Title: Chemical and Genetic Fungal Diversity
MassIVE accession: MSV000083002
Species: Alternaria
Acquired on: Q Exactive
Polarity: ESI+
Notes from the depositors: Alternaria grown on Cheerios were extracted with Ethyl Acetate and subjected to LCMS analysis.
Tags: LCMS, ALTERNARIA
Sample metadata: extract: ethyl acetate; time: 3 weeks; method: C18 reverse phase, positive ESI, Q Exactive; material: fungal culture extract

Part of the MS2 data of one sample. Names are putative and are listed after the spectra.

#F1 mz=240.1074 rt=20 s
187.0598 [100] [C8H11O5+ (loss of 2 H2O + NH3)]  198.1121 [85]  127.0387 [71] [C6H7O3+]  205.0703 [67] [C8H13O6+ (loss of H2O + NH3)]  109.0282 [46] [C6H5O2+]  85.0282 [41] [C4H5O2+]  145.0493 [22] [C6H9O4+ (loss of C2H9NO3)]  69.0335 [20] [C4H5O+]  81.0334 [19] [C5H5O+]  199.1154 [19]  97.0282 [16] [C5H5O2+]  153.0907 [11]  199.0961 [10]  99.0438 [10] [C5H7O2+]  181.0853 [7]  108.0443 [7]  169.0491 [7] [C8H9O4+ (loss of H9NO3)]  73.0283 [7] [C3H5O2+]  61.0286 [6] [C2H5O2+]  177.0571 [6]  157.0491 [6] [C7H9O4+ (loss of CH9NO3)]  133.0492 [6] [C5H9O4+]
#F2 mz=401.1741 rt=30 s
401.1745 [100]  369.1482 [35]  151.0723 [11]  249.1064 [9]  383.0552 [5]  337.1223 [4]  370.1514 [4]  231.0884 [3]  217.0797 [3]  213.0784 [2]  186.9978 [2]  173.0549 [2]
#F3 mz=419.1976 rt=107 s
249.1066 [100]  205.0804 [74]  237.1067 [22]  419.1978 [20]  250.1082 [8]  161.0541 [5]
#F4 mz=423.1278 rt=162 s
221.0805 [100] [C12H13O4+]  69.0335 [98] [C4H5O+]  111.0439 [92] [C6H7O2+]  129.0544 [88] [C6H9O3+]  423.1279 [83] [precursor]  259.0596 [78] [C14H11O5+]  83.0490 [77] [C5H7O+]  205.0856 [77] [C12H13O3+]  277.0703 [65] [C14H13O6+]  203.0699 [55] [C12H11O3+]  231.0646 [53] [C13H11O4+]  207.0648 [52] [C11H11O4+]  261.0753 [43] [C14H13O5+]  249.0754 [42] [C13H13O5+]  99.0439 [42] [C5H7O2+]  81.0334 [39] [C5H5O+]  85.0282 [38] [C4H5O2+]  235.0598 [35] [C12H11O5+]  405.1169 [32] [C20H21O9+ (loss of H2O)]  97.0282 [22] [C5H5O2+]  57.0337 [19] [C3H5O+]  387.1072 [17] [C20H19O8+ (loss of 2 H2O)]
#F5 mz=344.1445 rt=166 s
169.0968 [100] [C8H13N2O2+]  101.0344 [91] [C3H5N2O2+]  102.0548 [76] [C4H8NO2+]  148.0601 [35] [C5H10NO4+]  84.0442 [19] [C4H6NO+]  298.1391 [17] [C13H20N3O5+ (loss of CH2O2)]  130.0497 [16] [C5H8NO3+]  86.0962 [14] [C5H12N+]  197.0917 [12] [C9H13N2O3+]  344.1474 [10] [precursor]  109.1011 [9] [C8H13+]  116.0704 [9] [C5H10NO2+]  158.0244 [9]  95.0490 [7] [C6H7O+]  123.0436 [7] [C7H7O2+]  69.0698 [6] [C5H9+]  195.0984 [6]  155.0696 [6] [C8H11O3+]  170.1007 [5]  189.1238 [5] [C8H17N2O3+]  200.1837 [5]  326.1354 [5]
#F6 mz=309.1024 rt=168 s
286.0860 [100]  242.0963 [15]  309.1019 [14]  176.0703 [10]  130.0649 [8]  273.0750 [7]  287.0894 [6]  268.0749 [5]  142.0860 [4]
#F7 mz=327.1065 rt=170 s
249.0753 [100] [C13H13O5+ (loss of C2H6O3)]  207.0644 [66] [C11H11O4+]  231.0649 [63] [C13H11O4+ (loss of C2H8O4)]  100.0756 [49]  219.0649 [49] [C12H11O4+]  220.0642 [46]  327.1059 [44] [precursor]  309.0962 [40] [C15H17O7+ (loss of H2O)]  245.0805 [34] [C14H13O4+ (loss of CH6O4)]  273.0755 [30] [C15H13O5+ (loss of 3 H2O)]  291.0857 [28] [C15H15O6+ (loss of 2 H2O)]  205.0857 [26] [C12H13O3+]  191.0699 [22] [C11H11O3+]  221.0805 [19] [C12H13O4+]  282.0646 [18]  263.0909 [15] [C14H15O5+ (loss of CH2O2 + H2O)]  238.0744 [14]  203.0701 [12] [C12H11O3+]  217.0847 [11] [C13H13O3+]  195.0286 [11] [C9H7O5+]  181.0493 [10] [C9H9O4+]  264.0536 [10]
#F8 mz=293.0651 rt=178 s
261.0388 [100] [C13H9O6+ (loss of CH4O)]  233.0439 [42] [C12H9O5+ (loss of C2H4O2)]  257.0803 [22]  275.0904 [10]  262.0422 [8]  229.0855 [6]  293.0646 [4] [precursor]

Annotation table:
F1 (240.1074): C8H18NO7+; most likely C8H14O7 as [M+NH4]+. No structure assigned. Confidence 0.96.
F2 (401.1741): Unassigned.
F3 (419.1976): No confident match or formula.
F4 (423.1278): Composition C20H23O10+; not identified further. Confidence 0.98.
F5 (344.1445): C14H22N3O7+; most likely C14H21N3O7 as [M+H]+. No structure assigned. Class: Carboxylic acids and derivatives. Confidence 0.97.
F6 (309.1024): Unassigned.
F7 (327.1065): C15H19O8+; most likely C15H18O8 as [M+H]+. No structure assigned.
F8 (293.0651): C14H13O7+; most likely C14H12O7 as [M+H]+. No structure assigned. Confidence 0.91.
